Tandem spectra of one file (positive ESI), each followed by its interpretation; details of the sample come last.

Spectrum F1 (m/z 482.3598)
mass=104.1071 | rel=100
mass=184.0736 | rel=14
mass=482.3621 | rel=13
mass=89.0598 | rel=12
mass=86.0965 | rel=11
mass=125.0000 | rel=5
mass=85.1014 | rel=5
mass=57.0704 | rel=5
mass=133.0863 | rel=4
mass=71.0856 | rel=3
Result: Lipid LPC O-16:0 (C24H52NO6P, [M+H]+), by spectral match. (ether lysophosphatidylcholine). RT = 6.4 min.
Peak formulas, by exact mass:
482.3621 C24H53NO6P+ (precursor)
184.0736 C5H15NO4P+
125.0000 C2H6O4P+
104.1071 C5H14NO+
86.0965 C5H12N+
85.1014 C6H13+
71.0856 C5H11+
57.0704 C4H9+

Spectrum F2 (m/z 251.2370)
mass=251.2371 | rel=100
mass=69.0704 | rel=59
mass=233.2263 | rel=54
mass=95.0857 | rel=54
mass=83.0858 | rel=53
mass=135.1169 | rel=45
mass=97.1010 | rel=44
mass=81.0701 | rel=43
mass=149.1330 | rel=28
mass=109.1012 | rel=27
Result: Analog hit: FA 18:1 | [M+H-H2O]+ | delta -14.0157 | -CH2. Ion formula C17H31O+. The scaffold is a hypothesis. RT = 6.7 min.
Peak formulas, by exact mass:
251.2371 C17H31O+ (precursor)
233.2263 C17H29+ loss of H2O
149.1330 C11H17+ loss of C6H14O
135.1169 C10H15+ loss of C7H16O
109.1012 C8H13+ loss of C9H18O
97.1010 C7H13+ loss of C10H18O
95.0857 C7H11+ loss of C10H20O
83.0858 C6H11+ loss of C11H20O
81.0701 C6H9+ loss of C11H22O
69.0704 C5H9+ loss of C12H22O

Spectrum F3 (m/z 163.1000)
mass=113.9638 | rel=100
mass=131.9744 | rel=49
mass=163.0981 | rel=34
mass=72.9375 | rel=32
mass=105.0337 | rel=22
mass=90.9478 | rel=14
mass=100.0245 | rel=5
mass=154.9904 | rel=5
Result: No confident match or formula. RT = 6.7 min

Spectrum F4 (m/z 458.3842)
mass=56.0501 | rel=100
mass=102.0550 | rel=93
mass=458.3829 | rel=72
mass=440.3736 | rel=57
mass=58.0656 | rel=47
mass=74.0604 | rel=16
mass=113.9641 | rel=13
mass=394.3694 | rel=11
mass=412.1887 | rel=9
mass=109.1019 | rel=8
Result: Tentative composition C26H52NO5+. RT = 6.7 min.
Peak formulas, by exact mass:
458.3829 C26H52NO5+ (precursor)
440.3736 C26H50NO4+ loss of H2O
394.3694 C25H48NO2+ loss of CH2O2 + H2O
109.1019 C8H13+
102.0550 C4H8NO2+
74.0604 C3H8NO+
58.0656 C3H8N+
56.0501 C3H6N+

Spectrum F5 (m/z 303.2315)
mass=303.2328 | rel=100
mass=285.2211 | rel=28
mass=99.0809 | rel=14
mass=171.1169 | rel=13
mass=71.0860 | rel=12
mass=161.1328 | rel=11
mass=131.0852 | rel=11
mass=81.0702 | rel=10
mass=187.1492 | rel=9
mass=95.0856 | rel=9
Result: Composition C20H31O2+; not identified further. RT = 6.8 min.
Peak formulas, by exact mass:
303.2328 C20H31O2+ (precursor)
285.2211 C20H29O+ loss of H2O
187.1492 C14H19+ loss of C6H12O2
171.1169 C13H15+ loss of C7H16O2
161.1328 C12H17+ loss of C8H14O2
131.0852 C10H11+ loss of C10H20O2
99.0809 C6H11O+
95.0856 C7H11+
81.0702 C6H9+
71.0860 C5H11+

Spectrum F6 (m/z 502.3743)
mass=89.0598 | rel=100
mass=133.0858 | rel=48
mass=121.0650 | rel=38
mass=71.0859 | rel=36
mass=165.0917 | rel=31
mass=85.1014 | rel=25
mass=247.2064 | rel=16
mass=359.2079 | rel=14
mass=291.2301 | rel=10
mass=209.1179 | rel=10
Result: Composition C27H52NO7+; not identified further. Likely class: Benzene and substituted derivatives. RT = 6.9 min.
Peak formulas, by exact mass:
359.2079 C18H31O7+ loss of C9H21N
247.2064 C17H27O+
209.1179 C12H17O3+
165.0917 C10H13O2+
121.0650 C8H9O+
85.1014 C6H13+
71.0859 C5H11+

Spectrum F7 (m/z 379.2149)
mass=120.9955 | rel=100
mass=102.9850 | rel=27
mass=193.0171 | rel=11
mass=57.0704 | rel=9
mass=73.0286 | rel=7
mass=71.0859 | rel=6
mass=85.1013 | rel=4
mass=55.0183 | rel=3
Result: Ion C18H35O6S+, likely [M+H]+ of C18H34O6S; structure open. Likely class: Carboxylic acids and derivatives. RT = 7.0 min.
Peak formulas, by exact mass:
193.0171 C6H9O5S+ loss of C12H26O
120.9955 C3H5O3S+
102.9850 C3H3O2S+
85.1013 C6H13+
73.0286 C3H5O2+
71.0859 C5H11+
57.0704 C4H9+
Ranked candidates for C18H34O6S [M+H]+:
CCCCCCCCCCCCOC(=O)CCS(=O)(=O)CCC(=O)O (in silico), p=22%
none of these, p=78%

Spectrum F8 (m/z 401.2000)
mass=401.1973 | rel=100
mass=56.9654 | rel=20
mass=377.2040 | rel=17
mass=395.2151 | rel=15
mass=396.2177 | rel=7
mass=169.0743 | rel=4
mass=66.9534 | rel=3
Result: No confident match or formula. RT = 7.0 min

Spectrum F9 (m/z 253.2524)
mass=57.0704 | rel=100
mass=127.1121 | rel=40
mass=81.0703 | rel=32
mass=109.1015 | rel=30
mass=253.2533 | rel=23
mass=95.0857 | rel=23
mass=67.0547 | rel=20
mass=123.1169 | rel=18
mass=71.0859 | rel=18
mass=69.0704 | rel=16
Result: Composition C17H33O+; not identified further. Likely class: Fatty Acyls. RT = 7.1 min.
Peak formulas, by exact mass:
253.2533 C17H33O+ (precursor)
127.1121 C8H15O+ loss of C9H18
123.1169 C9H15+ loss of C8H18O
109.1015 C8H13+ loss of C9H20O
95.0857 C7H11+ loss of C10H22O
81.0703 C6H9+ loss of C11H24O
71.0859 C5H11+ loss of C12H22O
69.0704 C5H9+ loss of C12H24O
67.0547 C5H7+ loss of C12H26O
57.0704 C4H9+ loss of C13H24O

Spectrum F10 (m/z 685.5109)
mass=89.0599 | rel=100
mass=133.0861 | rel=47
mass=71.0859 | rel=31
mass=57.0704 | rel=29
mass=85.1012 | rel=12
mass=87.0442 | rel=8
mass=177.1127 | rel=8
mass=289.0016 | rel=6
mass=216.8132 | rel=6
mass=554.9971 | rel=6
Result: Ion C35H73O12+, likely [M+H]+ of C35H72O12; structure open. RT = 7.2 min.
Peak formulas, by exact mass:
177.1127 C8H17O4+
133.0861 C6H13O3+
89.0599 C4H9O2+
87.0442 C4H7O2+
85.1012 C6H13+
71.0859 C5H11+
57.0704 C4H9+
Ranked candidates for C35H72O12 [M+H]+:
CCCCCCCCCCCCCOCCOCCOCCOCCOCCOCCOCCOCCOCCOCCOCCO, p=30%
CC(C)CCCCCCCCCCOCCOCCOCCOCCOCCOCCOCCOCCOCCOCCOCCO, p=9%
CCCCCCC(C)CCCCCOCCOCCOCCOCCOCCOCCOCCOCCOCCOCCOCCO (in silico), p=3%
none of these, p=58%

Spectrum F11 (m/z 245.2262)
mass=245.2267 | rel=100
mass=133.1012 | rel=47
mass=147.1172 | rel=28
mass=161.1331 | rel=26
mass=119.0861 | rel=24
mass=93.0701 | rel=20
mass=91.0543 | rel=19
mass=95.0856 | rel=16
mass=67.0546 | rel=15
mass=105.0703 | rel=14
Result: Composition C18H29+; not identified further. RT = 7.2 min.
Peak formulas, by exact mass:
245.2267 C18H29+ (precursor)
161.1331 C12H17+ loss of C6H12
147.1172 C11H15+ loss of C7H14
133.1012 C10H13+ loss of C8H16
119.0861 C9H11+ loss of C9H18
105.0703 C8H9+ loss of C10H20
95.0856 C7H11+ loss of C11H18
93.0701 C7H9+ loss of C11H20
91.0543 C7H7+ loss of C11H22
67.0546 C5H7+ loss of C13H22

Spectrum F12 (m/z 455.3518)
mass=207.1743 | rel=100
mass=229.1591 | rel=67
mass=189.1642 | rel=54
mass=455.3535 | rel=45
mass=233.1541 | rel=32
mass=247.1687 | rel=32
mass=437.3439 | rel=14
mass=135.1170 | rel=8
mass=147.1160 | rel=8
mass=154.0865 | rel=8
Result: Composition C30H47O3+; not identified further. Likely class: Prenol lipids. RT = 7.4 min.
Peak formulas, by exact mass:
455.3535 C30H47O3+ (precursor)
437.3439 C30H45O2+ loss of H2O
247.1687 C16H23O2+
233.1541 C15H21O2+
229.1591 C16H21O+
207.1743 C14H23O+
189.1642 C14H21+
147.1160 C11H15+
135.1170 C10H15+

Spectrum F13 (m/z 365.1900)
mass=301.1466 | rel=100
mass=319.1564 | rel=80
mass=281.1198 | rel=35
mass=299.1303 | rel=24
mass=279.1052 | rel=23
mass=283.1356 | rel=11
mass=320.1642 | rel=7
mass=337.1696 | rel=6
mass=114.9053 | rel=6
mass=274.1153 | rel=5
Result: Not annotated. RT = 7.5 min

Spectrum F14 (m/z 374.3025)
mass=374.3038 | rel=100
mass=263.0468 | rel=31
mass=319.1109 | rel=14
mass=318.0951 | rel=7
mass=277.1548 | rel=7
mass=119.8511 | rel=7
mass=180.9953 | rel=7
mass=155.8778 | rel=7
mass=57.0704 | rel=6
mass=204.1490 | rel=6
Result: Unknown. RT = 7.6 min

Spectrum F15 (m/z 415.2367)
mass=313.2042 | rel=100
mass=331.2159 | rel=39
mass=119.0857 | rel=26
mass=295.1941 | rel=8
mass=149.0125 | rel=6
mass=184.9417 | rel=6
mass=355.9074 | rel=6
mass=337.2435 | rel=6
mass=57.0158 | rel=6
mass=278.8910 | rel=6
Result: Unassigned. RT = 7.7 min

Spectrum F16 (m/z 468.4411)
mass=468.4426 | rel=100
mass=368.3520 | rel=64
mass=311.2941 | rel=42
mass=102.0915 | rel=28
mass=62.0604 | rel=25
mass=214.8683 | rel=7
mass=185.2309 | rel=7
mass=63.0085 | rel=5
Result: Ion C29H58NO3+, likely [M+H]+ of C29H57NO3; structure open. Likely class: Fatty Acyls. RT = 7.9 min.
Peak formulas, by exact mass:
468.4426 C29H58NO3+ (precursor)
368.3520 C23H46NO2+ loss of C6H12O
311.2941 C20H39O2+ loss of C9H19NO
102.0915 C5H12NO+
63.0085 CH3O3+
62.0604 C2H8NO+
Ranked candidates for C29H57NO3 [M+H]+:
CCCCCCCCCCCCCCCCCC(=O)OCCN1C(C)(C)CC(O)CC1(C)C, p=63%
none of these, p=37%

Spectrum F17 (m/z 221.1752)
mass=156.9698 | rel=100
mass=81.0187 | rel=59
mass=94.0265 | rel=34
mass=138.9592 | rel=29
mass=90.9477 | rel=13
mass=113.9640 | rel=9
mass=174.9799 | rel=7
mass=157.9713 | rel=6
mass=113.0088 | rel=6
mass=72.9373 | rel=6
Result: Unassigned. RT = 8.3 min

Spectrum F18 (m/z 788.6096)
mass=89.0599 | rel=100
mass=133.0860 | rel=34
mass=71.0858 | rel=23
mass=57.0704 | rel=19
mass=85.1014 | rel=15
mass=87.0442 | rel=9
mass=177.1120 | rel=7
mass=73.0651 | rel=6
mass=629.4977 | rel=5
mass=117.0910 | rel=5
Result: Ion C40H86NO13+, likely [M+NH4]+ of C40H82O13; structure open. Likely class: Organooxygen compounds. RT = 8.4 min.
Peak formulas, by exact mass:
177.1120 C8H17O4+
133.0860 C6H13O3+
117.0910 C6H13O2+
89.0599 C4H9O2+
87.0442 C4H7O2+
85.1014 C6H13+
73.0651 C4H9O+
71.0858 C5H11+
57.0704 C4H9+
Ranked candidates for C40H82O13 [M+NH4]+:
CCCCCCCCCCCCCCCCOCCOCCOCCOCCOCCOCCOCCOCCOCCOCCOCCOCCO, p=48%
CCCCCCCCCCCCC(CC)COCCOCCOCCOCCOCCOCCOCCOCCOCCOCCOCCOCCO, p=3%
none of these, p=49%

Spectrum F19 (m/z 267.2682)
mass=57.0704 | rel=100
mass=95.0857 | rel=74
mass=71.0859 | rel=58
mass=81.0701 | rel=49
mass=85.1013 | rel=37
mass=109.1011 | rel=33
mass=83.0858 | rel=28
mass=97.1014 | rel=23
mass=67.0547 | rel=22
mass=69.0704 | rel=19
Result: Composition C18H35O+; not identified further. Likely class: Fatty Acyls. RT = 8.4 min.
Peak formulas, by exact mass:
109.1011 C8H13+ loss of C10H22O
97.1014 C7H13+ loss of C11H22O
95.0857 C7H11+ loss of C11H24O
85.1013 C6H13+ loss of C12H22O
83.0858 C6H11+ loss of C12H24O
81.0701 C6H9+ loss of C12H26O
71.0859 C5H11+ loss of C13H24O
69.0704 C5H9+ loss of C13H26O
67.0547 C5H7+
57.0704 C4H9+

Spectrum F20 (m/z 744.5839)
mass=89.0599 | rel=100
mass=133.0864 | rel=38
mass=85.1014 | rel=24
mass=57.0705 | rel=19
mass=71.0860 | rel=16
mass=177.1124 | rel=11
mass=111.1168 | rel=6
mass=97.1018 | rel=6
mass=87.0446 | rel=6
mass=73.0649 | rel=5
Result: Ion C38H82NO12+, likely [M+NH4]+ of C38H78O12; structure open. Likely class: Organooxygen compounds. RT = 8.5 min.
Peak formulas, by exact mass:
177.1124 C8H17O4+
133.0864 C6H13O3+
111.1168 C8H15+
97.1018 C7H13+
89.0599 C4H9O2+
87.0446 C4H7O2+
85.1014 C6H13+
73.0649 C4H9O+
71.0860 C5H11+
57.0705 C4H9+
Ranked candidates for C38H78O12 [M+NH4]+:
CCCCCCCCCCCCCCCCOCCOCCOCCOCCOCCOCCOCCOCCOCCOCCOCCO, p=44%
none of these, p=56%

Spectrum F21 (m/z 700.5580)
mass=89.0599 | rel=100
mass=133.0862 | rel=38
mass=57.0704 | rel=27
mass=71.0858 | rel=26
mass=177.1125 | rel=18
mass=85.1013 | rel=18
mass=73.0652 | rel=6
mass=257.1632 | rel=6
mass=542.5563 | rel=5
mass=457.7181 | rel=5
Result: Ion C36H78NO11+, likely [M+NH4]+ of C36H74O11; structure open. Likely class: Organooxygen compounds. RT = 8.5 min.
Peak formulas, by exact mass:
177.1125 C8H17O4+
133.0862 C6H13O3+
89.0599 C4H9O2+
85.1013 C6H13+
73.0652 C4H9O+
71.0858 C5H11+
57.0704 C4H9+
Ranked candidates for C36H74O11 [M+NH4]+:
CCCCCCCCCCCCCCCCOCCOCCOCCOCCOCCOCCOCCOCCOCCOCCO, p=51%
none of these, p=49%

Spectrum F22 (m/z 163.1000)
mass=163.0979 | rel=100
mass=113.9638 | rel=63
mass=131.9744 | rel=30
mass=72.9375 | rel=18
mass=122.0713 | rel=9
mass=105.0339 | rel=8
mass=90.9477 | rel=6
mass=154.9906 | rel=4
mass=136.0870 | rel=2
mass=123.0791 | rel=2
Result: Not annotated. RT = 9.2 min

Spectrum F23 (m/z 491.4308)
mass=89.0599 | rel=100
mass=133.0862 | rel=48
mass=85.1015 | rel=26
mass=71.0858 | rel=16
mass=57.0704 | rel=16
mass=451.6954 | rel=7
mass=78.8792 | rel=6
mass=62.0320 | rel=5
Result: Ion C28H59O6+, likely [M+H]+ of C28H58O6; structure open. Likely class: Organooxygen compounds. RT = 9.2 min.
Peak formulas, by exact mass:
85.1015 C6H13+
71.0858 C5H11+
57.0704 C4H9+
Ranked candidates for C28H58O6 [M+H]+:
2-[2-[2-[2-(2-octadecoxyethoxy)ethoxy]ethoxy]ethoxy]ethanol, CCCCCCCCCCCCCCCCCCOCCOCCOCCOCCOCCO, p=30%
CCCCCCC(C)CCCCCCCCCCOCCOCCOCCOCCOCCO (in silico), p=3%
none of these, p=67%

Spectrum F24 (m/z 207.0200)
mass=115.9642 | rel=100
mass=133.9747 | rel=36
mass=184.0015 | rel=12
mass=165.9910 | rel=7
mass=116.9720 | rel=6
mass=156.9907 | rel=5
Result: No confident match or formula. RT = 9.7 min

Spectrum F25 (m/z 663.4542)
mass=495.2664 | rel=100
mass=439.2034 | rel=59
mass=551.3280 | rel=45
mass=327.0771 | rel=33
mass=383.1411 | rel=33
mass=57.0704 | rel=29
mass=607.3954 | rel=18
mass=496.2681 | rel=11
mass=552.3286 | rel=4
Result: Not annotated. RT = 10.6 min

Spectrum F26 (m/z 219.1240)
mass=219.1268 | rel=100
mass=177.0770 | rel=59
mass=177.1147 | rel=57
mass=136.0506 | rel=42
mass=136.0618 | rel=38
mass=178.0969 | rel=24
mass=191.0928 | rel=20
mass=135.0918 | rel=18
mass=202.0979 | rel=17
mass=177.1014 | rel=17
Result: No annotation. RT = 11.7 min

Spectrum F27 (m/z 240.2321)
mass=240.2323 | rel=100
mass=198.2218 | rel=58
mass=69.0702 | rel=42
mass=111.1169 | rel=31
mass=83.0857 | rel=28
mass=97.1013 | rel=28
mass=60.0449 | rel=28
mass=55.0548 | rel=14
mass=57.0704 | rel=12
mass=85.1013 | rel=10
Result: Level 3: related to the [M+H-H2O]+ ion of N-(10-hydroxy-10-methylundecyl)acetamide, CC(=O)NCCCCCCCCCC(C)(C)O, with +CH2 (+14.0157 Da). That gives C15H30NO+. Probably one more CH2 (methylated form or homolog); the site is not known. The scaffold is a hypothesis. RT = 11.8 min.
Peak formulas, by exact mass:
240.2323 C15H30NO+ (precursor)
198.2218 C13H28N+ loss of C2H2O
111.1169 C8H15+ loss of C7H15NO
97.1013 C7H13+ loss of C8H17NO
85.1013 C6H13+ loss of C9H17NO
83.0857 C6H11+ loss of C9H19NO
69.0702 C5H9+ loss of C10H21NO
60.0449 C2H6NO+ loss of C13H24
57.0704 C4H9+ loss of C11H21NO
55.0548 C4H7+ loss of C11H23NO

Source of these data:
Sample origin: Homo sapiens
Acquired on: Q Exactive
This injection: time: 10:00 h; extract: 80% methanol; material: saliva
Study: SEED - Saliva Dataset
